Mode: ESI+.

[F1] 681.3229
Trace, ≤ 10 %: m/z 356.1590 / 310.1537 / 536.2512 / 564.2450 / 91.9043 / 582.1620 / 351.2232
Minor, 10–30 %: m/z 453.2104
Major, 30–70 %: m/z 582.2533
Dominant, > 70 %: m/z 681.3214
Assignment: Likely formula C32H46N6O9 ([M+Na]+, ion C32H46N6NaO9+). RT 2.6 min.

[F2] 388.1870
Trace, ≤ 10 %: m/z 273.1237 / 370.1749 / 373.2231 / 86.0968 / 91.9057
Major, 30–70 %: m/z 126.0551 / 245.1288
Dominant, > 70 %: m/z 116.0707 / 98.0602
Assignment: Likely formula C20H25N3O5 ([M+H]+, ion C20H26N3O5+). RT 2.7 min.
Ranked candidates for C20H25N3O5 [M+H]+: O=CN1CCCC1C(=O)NC(Cc1ccccc1)C(=O)N1CCCC1C(=O)O (in silico), p=20%; O=C1CCN(C(=O)NC(Cc2ccccc2)C(=O)N2CCCC2C(=O)O)CC1, p=3%; something else, p=77%

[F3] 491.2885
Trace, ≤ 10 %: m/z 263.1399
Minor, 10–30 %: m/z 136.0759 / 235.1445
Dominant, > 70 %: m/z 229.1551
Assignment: Ion formula C25H39N4O6+; adduct and structure open. Class: Carboxylic acids and derivatives. RT 2.7 min.

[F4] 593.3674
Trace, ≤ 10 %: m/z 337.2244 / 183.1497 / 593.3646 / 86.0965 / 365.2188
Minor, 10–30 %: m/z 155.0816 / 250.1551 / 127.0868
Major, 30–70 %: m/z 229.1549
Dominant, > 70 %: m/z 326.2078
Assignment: Likely formula C29H48N6O7 ([M+H]+, ion C29H49N6O7+). RT 2.7 min.

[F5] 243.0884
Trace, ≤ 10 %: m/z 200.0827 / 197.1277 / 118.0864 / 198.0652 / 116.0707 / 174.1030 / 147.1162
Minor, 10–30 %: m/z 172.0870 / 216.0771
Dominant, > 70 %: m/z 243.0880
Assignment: [M+H]+ of C12H10N4O2: lumichrome, Cc1cc2nc3[nH]c(=O)[nH]c(=O)c3nc2cc1C. Class: Pteridines and derivatives. RT 2.7 min.
Ranked candidates for C12H10N4O2 [M+H]+: lumichrome, Cc1cc2nc3[nH]c(=O)[nH]c(=O)c3nc2cc1C, p=92%; something else, p=8%

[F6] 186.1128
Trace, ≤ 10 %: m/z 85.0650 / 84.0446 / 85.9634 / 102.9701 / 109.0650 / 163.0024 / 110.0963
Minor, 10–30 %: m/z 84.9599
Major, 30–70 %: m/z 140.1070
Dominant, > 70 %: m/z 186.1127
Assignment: Ion formula C9H16NO3+; adduct and structure open. Class: Carboxylic acids and derivatives. May be an in-source fragment. RT 2.7 min.

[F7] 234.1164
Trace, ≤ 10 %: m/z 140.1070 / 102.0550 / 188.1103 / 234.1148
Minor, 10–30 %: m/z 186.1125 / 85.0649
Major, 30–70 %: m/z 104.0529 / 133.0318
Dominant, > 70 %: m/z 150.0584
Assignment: Likely formula C10H19NO3S ([M+H]+, ion C10H20NO3S+). Class: Carboxylic acids and derivatives. RT 2.7 min.

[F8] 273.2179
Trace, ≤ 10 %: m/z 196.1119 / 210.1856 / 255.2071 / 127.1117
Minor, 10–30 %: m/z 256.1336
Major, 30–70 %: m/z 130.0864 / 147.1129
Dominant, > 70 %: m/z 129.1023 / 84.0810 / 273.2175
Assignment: Level 2: Lys-C8:0 | C14H28N2O3 | [M+H]+ | CCCCCCCC(=O)NC(CCCCN)C(=O)O. RT 2.8 min.

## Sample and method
Species: Bacillus subtilis
Instrument: Q Exactive
Study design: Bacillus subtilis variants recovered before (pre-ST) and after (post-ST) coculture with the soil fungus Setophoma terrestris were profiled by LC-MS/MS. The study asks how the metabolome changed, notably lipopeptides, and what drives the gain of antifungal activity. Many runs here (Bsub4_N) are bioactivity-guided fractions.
Project: Bacillus-Fungus interaction IV
